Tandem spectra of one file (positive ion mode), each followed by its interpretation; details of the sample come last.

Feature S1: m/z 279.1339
dominant (>50%):
279.1352 [precursor]
major (20-50%):
261.1240 [C14H17N2O3+]
minor (5-20%):
233.1301 136.0758 [C8H10NO+]
trace (<5%):
116.0707 [C5H10NO2+] 149.0235 [C8H5O3+] 262.1060 152.0708 [C8H10NO2+] 261.0883 217.1342 [C13H17N2O+] 235.1446 [C13H19N2O2+] 215.1400 243.1127 [C14H15N2O2+] 216.1031 145.1011 [C11H13+] 233.0921 [C12H13N2O3+] 215.1184 [C13H15N2O+] 234.1127 [C13H16NO3+]
Annotation: Ion formula C14H19N2O4+; adduct and structure open. Estimated probability 0.95. Retention time: 122 s.

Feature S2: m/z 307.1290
dominant (>50%):
307.1300 [precursor]
major (20-50%):
289.1183 [C15H17N2O4+]
minor (5-20%):
168.0656 [C8H10NO3+] 261.1230 [C14H17N2O3+] 289.1537 262.1295 126.0551 [C6H8NO2+] 245.1291 [C14H17N2O2+]
trace (<5%):
271.1076 [C15H15N2O3+] 290.1013 220.1181 244.1181 243.1123 [C14H15N2O2+] 152.0706 [C8H10NO2+] 200.0915 [C9H14NO4+] 263.1394 [C14H19N2O3+] 272.0903 289.0815
Annotation: Ion formula C15H19N2O5+; adduct and structure open. Estimated probability 0.99. Retention time: 123 s.

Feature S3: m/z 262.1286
dominant (>50%):
126.0550 [C6H8NO2+]
major (20-50%):
168.0656 [C8H10NO3+] 220.1181 [C9H18NO5+]
minor (5-20%):
152.0706 [C8H10NO2+] 153.0547 [C8H9O3+] 142.0500 [C6H8NO3+] 170.0814 [C8H12NO3+] 150.0551 [C8H8NO2+] 125.0598 [C7H9O2+] 227.0914 [C11H15O5+] 157.0863 [C8H13O3+] 97.0648 [C6H9O+] 172.0969 [C8H14NO3+] 102.0550 [C4H8NO2+] 98.0602 [C5H8NO+] 167.0702 [C9H11O3+] 244.1371 202.1073 [C9H16NO4+]
Annotation: Ion formula C11H20NO6+; adduct and structure open. Estimated probability 1.00. Retention time: 122 s.

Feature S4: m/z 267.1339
dominant (>50%):
267.1346 [precursor]
major (20-50%):
249.1238 [C13H17N2O3+]
minor (5-20%):
250.1062 249.0898 222.1123 [C12H16NO3+]
trace (<5%):
231.1164 138.0916 [C8H12NO+] 221.1315 177.1026 [C10H13N2O+] 204.1021 [C12H14NO2+] 124.0760 [C7H10NO+] 208.0968 [C11H14NO3+] 161.0960 [C11H13O+] 107.0855 [C8H11+] 136.0755 [C8H10NO+] 249.1637 147.0806 [C10H11O+] 133.1012 [C10H13+]
Annotation: Ion C13H19N2O4+, likely [M+H]+ of C13H18N2O4; structure open. Estimated probability 0.79. Retention time: 122 s.

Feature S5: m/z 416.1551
dominant (>50%):
381.1193 [C18H21O9+] 363.1082 [C18H19O8+] 335.1133 [C17H19O7+] 381.0812 317.1027 [C17H17O6+] 345.0971 [C18H17O7+]
major (20-50%):
399.1334 335.0761 [C16H15O8+] 141.0545 [C7H9O3+] 363.0700 289.1071 [C16H17O5+] 353.0872 [C16H17O9+] 353.1245 271.0969 [C16H15O4+] 299.0919 [C17H15O5+] 111.0441 [C6H7O2+] 173.0810 [C8H13O4+] 155.0704 [C8H11O3+]
Annotation: Ion C18H26NO10+, likely [M+NH4]+ of C18H22O10; structure open. Estimated probability 0.98. Retention time: 123 s.

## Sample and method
Source given for the study: environmental samples
Acquired on: Q Exactive
Study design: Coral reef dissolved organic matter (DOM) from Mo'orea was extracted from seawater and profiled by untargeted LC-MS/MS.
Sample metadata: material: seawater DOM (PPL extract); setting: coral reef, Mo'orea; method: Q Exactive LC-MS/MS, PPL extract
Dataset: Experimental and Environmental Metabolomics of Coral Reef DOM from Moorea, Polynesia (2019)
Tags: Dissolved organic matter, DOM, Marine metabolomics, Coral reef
